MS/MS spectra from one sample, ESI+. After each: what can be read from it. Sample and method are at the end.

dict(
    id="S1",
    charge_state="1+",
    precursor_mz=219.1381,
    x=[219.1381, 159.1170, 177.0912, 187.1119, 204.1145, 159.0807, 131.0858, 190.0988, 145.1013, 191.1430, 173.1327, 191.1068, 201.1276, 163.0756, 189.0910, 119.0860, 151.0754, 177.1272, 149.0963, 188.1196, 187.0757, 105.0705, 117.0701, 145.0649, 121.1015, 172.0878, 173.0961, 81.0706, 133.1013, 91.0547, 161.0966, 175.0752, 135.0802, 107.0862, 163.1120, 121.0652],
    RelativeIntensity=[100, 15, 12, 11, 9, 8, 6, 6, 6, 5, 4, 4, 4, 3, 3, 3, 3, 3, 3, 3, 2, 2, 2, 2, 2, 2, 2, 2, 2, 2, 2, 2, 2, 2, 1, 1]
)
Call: The ion is C14H19O2+. RT 9.5 min.
Peaks: m/z 219.1381 C14H19O2+ (precursor); m/z 204.1145 C13H16O2+•; m/z 201.1276 C14H17O+ (H2O lost); m/z 191.1430 C13H19O+ (CO lost); m/z 191.1068 C12H15O2+ (C2H4 lost); m/z 190.0988 C12H14O2+•; m/z 189.0910 C12H13O2+ (C2H6 lost); m/z 188.1196 C13H16O+•; m/z 187.1119 C13H15O+ (CH4O lost); m/z 177.1272 C12H17O+ (C2H2O lost); m/z 177.0912 C11H13O2+ (C3H6 lost); m/z 175.0752 C11H11O2+ (C3H8 lost); m/z 173.1327 C13H17+ (CH2O2 lost); m/z 173.0961 C12H13O+ (C2H6O lost); m/z 172.0878 C12H12O+•; m/z 163.1120 C11H15O+ (C3H4O lost); m/z 163.0756 C10H11O2+ (C4H8 lost); m/z 161.0966 C11H13O+ (C3H6O lost); m/z 159.1170 C12H15+ (C2H4O2 lost); m/z 159.0807 C11H11O+ (C3H8O lost); m/z 151.0754 C9H11O2+ (C5H8 lost); m/z 149.0963 C10H13O+ (C4H6O lost); m/z 145.1013 C11H13+ (C3H6O2 lost); m/z 145.0649 C10H9O+ (C4H10O lost); m/z 135.0802 C9H11O+ (C5H8O lost); m/z 133.1013 C10H13+ (C4H6O2 lost); m/z 131.0858 C10H11+ (C4H8O2 lost); m/z 121.1015 C9H13+ (C5H6O2 lost); m/z 121.0652 C8H9O+ (C6H10O lost); m/z 119.0860 C9H11+; m/z 117.0701 C9H9+; m/z 107.0862 C8H11+; m/z 105.0705 C8H9+; m/z 91.0547 C7H7+; m/z 81.0706 C6H9+

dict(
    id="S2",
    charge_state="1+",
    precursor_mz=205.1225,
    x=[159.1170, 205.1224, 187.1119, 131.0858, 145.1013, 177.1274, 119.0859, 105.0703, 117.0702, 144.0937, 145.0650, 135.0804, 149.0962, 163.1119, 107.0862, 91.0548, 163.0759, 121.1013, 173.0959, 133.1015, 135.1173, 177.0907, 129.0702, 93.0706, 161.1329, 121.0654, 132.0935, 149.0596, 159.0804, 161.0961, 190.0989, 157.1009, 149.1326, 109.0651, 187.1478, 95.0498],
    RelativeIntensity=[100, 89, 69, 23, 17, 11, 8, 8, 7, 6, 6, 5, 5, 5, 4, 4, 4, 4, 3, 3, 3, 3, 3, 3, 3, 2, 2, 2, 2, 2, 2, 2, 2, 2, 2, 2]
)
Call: The ion is C13H17O2+. RT 9.5 min.
Peaks: m/z 205.1224 C13H17O2+ (precursor); m/z 187.1119 C13H15O+ (H2O lost); m/z 177.1274 C12H17O+ (CO lost); m/z 163.1119 C11H15O+ (C2H2O lost); m/z 159.1170 C12H15+ (CH2O2 lost); m/z 149.0962 C10H13O+ (C3H4O lost); m/z 145.1013 C11H13+ (C2H4O2 lost); m/z 145.0650 C10H9O+ (C3H8O lost); m/z 135.0804 C9H11O+ (C4H6O lost); m/z 131.0858 C10H11+ (C3H6O2 lost); m/z 119.0859 C9H11+ (C4H6O2 lost); m/z 117.0702 C9H9+ (C4H8O2 lost); m/z 107.0862 C8H11+ (C5H6O2 lost); m/z 105.0703 C8H9+; m/z 91.0548 C7H7+

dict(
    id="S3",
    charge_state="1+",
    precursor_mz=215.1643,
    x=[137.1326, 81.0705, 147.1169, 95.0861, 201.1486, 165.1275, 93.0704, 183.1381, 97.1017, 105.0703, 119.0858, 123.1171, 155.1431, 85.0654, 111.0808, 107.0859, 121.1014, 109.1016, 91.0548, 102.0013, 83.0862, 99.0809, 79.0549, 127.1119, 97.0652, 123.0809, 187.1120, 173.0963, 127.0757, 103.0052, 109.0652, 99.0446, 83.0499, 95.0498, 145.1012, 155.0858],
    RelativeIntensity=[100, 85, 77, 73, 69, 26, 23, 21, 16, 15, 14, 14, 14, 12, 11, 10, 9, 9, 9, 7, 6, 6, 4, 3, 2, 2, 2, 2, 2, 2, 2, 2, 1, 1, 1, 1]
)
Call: Ion C12H23O3+, likely [M+H]+ of C12H22O3; structure open. RT 9.5 min.
Peaks: m/z 201.1486 C11H21O3+ (CH2 lost); m/z 183.1381 C11H19O2+ (CH4O lost); m/z 165.1275 C11H17O+ (CH6O2 lost); m/z 155.1431 C10H19O+ (C2H4O2 lost); m/z 147.1169 C11H15+ (CH8O3 lost); m/z 137.1326 C10H17+ (C2H6O3 lost); m/z 123.1171 C9H15+ (C3H8O3 lost); m/z 121.1014 C9H13+ (C3H10O3 lost); m/z 119.0858 C9H11+ (C3H12O3 lost); m/z 111.0808 C7H11O+; m/z 109.1016 C8H13+; m/z 107.0859 C8H11+; m/z 105.0703 C8H9+; m/z 99.0809 C6H11O+; m/z 97.1017 C7H13+; m/z 95.0861 C7H11+; m/z 93.0704 C7H9+; m/z 91.0548 C7H7+; m/z 85.0654 C5H9O+; m/z 83.0862 C6H11+; m/z 81.0705 C6H9+; m/z 79.0549 C6H7+

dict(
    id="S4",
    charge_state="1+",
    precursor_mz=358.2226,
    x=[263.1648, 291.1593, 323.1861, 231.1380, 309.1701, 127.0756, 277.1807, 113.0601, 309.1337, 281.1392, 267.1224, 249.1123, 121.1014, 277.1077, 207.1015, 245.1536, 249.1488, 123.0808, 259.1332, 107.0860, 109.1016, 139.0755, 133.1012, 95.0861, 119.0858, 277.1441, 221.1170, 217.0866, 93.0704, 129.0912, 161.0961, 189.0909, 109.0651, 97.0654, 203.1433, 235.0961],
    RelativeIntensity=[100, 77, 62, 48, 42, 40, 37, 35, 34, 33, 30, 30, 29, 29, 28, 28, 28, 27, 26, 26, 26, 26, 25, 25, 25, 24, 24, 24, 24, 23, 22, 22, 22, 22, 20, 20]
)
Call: Ion C18H32NO6+, likely [M+NH4]+ of C18H28O6; structure open. RT 9.5 min.
Peaks: m/z 323.1861 C18H27O5+ (H2O + NH3 lost); m/z 309.1701 C17H25O5+ (CH7NO lost); m/z 291.1593 C17H23O4+ (CH9NO2 lost); m/z 281.1392 C15H21O5+ (C3H11NO lost); m/z 277.1807 C17H25O3+ (CH7NO3 lost); m/z 277.1441 C16H21O4+ (C2H11NO2 lost); m/z 263.1648 C16H23O3+ (C2H9NO3 lost); m/z 259.1332 C16H19O3+ (C2H13NO3 lost); m/z 249.1488 C15H21O3+; m/z 245.1536 C16H21O2+; m/z 231.1380 C15H19O2+; m/z 189.0909 C12H13O2+; m/z 161.0961 C11H13O+; m/z 139.0755 C8H11O2+; m/z 133.1012 C10H13+; m/z 129.0912 C7H13O2+; m/z 127.0756 C7H11O2+; m/z 123.0808 C8H11O+; m/z 121.1014 C9H13+; m/z 119.0858 C9H11+; m/z 113.0601 C6H9O2+; m/z 109.1016 C8H13+; m/z 109.0651 C7H9O+; m/z 107.0860 C8H11+; m/z 97.0654 C6H9O+; m/z 95.0861 C7H11+; m/z 93.0704 C7H9+

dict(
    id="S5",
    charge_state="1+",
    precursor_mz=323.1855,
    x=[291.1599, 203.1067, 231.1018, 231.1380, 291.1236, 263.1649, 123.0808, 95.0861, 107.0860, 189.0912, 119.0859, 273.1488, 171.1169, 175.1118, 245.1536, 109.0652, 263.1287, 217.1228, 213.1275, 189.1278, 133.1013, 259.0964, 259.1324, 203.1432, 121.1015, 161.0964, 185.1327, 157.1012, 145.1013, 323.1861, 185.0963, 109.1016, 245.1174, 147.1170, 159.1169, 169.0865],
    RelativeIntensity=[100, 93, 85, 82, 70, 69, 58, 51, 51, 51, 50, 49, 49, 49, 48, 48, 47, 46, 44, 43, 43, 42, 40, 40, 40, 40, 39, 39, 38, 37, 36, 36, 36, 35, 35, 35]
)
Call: The ion is C18H27O5+. RT 9.5 min.
Peaks: m/z 323.1861 C18H27O5+ (precursor); m/z 291.1599 C17H23O4+ (CH4O lost); m/z 273.1488 C17H21O3+ (CH6O2 lost); m/z 263.1649 C16H23O3+ (C2H4O2 lost); m/z 263.1287 C15H19O4+ (C3H8O lost); m/z 245.1536 C16H21O2+ (C2H6O3 lost); m/z 245.1174 C15H17O3+ (C3H10O2 lost); m/z 231.1380 C15H19O2+ (C3H8O3 lost); m/z 217.1228 C14H17O2+; m/z 213.1275 C15H17O+; m/z 203.1432 C14H19O+; m/z 203.1067 C13H15O2+; m/z 189.1278 C13H17O+; m/z 189.0912 C12H13O2+; m/z 185.1327 C14H17+; m/z 175.1118 C12H15O+; m/z 171.1169 C13H15+; m/z 169.0865 C9H13O3+; m/z 161.0964 C11H13O+; m/z 159.1169 C12H15+; m/z 157.1012 C12H13+; m/z 147.1170 C11H15+; m/z 145.1013 C11H13+; m/z 133.1013 C10H13+; m/z 123.0808 C8H11O+; m/z 121.1015 C9H13+; m/z 119.0859 C9H11+; m/z 109.1016 C8H13+; m/z 109.0652 C7H9O+; m/z 107.0860 C8H11+; m/z 95.0861 C7H11+

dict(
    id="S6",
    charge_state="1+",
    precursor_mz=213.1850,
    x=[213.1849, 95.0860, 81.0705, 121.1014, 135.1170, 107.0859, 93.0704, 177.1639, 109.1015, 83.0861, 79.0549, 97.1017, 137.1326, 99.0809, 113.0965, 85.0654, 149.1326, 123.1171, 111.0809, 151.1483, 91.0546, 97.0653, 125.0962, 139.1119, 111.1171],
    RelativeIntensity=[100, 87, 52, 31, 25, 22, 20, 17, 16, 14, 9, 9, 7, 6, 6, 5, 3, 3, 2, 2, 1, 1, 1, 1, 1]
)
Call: Ion C13H25O2+, likely [M+H]+ of C13H24O2; structure open. RT 9.5 min.
Peaks: m/z 213.1849 C13H25O2+ (precursor); m/z 177.1639 C13H21+ (2 H2O lost); m/z 137.1326 C10H17+ (C3H8O2 lost); m/z 135.1170 C10H15+ (C3H10O2 lost); m/z 113.0965 C7H13O+; m/z 109.1015 C8H13+; m/z 107.0859 C8H11+; m/z 99.0809 C6H11O+; m/z 97.1017 C7H13+; m/z 95.0860 C7H11+; m/z 93.0704 C7H9+; m/z 85.0654 C5H9O+; m/z 83.0861 C6H11+; m/z 81.0705 C6H9+; m/z 79.0549 C6H7+

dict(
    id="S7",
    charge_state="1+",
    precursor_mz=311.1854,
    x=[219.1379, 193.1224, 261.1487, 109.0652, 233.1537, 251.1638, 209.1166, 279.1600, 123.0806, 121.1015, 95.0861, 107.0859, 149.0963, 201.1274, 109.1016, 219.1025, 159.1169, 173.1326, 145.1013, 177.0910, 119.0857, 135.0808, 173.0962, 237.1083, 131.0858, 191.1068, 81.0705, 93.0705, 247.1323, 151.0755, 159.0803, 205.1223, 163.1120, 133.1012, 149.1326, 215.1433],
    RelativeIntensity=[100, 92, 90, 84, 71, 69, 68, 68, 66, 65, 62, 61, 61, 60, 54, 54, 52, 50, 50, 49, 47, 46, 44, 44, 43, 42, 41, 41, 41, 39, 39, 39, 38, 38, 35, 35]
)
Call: Ion C17H27O5+, likely [M+H]+ of C17H26O5; structure open. RT 9.5 min.
Peaks: m/z 279.1600 C16H23O4+ (CH4O lost); m/z 261.1487 C16H21O3+ (CH6O2 lost); m/z 233.1537 C15H21O2+ (C2H6O3 lost); m/z 219.1379 C14H19O2+ (C3H8O3 lost); m/z 215.1433 C15H19O+ (C2H8O4 lost); m/z 205.1223 C13H17O2+; m/z 201.1274 C14H17O+; m/z 193.1224 C12H17O2+; m/z 191.1068 C12H15O2+; m/z 177.0910 C11H13O2+; m/z 173.1326 C13H17+; m/z 163.1120 C11H15O+; m/z 159.1169 C12H15+; m/z 159.0803 C11H11O+; m/z 151.0755 C9H11O2+; m/z 149.1326 C11H17+; m/z 149.0963 C10H13O+; m/z 145.1013 C11H13+; m/z 135.0808 C9H11O+; m/z 133.1012 C10H13+; m/z 131.0858 C10H11+; m/z 123.0806 C8H11O+; m/z 121.1015 C9H13+; m/z 119.0857 C9H11+; m/z 109.1016 C8H13+; m/z 109.0652 C7H9O+; m/z 107.0859 C8H11+; m/z 95.0861 C7H11+; m/z 93.0705 C7H9+; m/z 81.0705 C6H9+

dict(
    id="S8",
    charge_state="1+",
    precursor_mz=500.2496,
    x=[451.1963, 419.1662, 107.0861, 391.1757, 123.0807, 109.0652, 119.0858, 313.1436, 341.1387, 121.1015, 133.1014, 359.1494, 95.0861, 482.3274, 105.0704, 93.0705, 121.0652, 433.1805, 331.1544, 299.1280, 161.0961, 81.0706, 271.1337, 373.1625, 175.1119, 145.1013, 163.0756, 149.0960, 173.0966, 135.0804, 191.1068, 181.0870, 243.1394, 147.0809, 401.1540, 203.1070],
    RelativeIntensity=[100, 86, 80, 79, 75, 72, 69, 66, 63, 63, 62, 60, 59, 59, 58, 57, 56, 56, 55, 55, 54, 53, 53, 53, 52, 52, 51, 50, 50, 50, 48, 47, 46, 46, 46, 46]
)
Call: Ion C24H38NO10+, likely [M+NH4]+ of C24H34O10; structure open. RT 9.5 min.
Peaks: m/z 451.1963 C23H31O9+ (CH7NO lost); m/z 391.1757 C21H27O7+; m/z 271.1337 C17H19O3+; m/z 243.1394 C16H19O2+; m/z 203.1070 C13H15O2+; m/z 191.1068 C12H15O2+; m/z 181.0870 C10H13O3+; m/z 175.1119 C12H15O+; m/z 173.0966 C12H13O+; m/z 163.0756 C10H11O2+; m/z 161.0961 C11H13O+; m/z 149.0960 C10H13O+; m/z 147.0809 C10H11O+; m/z 145.1013 C11H13+; m/z 135.0804 C9H11O+; m/z 133.1014 C10H13+; m/z 123.0807 C8H11O+; m/z 121.1015 C9H13+; m/z 121.0652 C8H9O+; m/z 119.0858 C9H11+; m/z 109.0652 C7H9O+; m/z 107.0861 C8H11+; m/z 105.0704 C8H9+; m/z 95.0861 C7H11+; m/z 93.0705 C7H9+; m/z 81.0706 C6H9+

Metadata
Source given for the study: environmental samples
MS platform: Q Exactive
Run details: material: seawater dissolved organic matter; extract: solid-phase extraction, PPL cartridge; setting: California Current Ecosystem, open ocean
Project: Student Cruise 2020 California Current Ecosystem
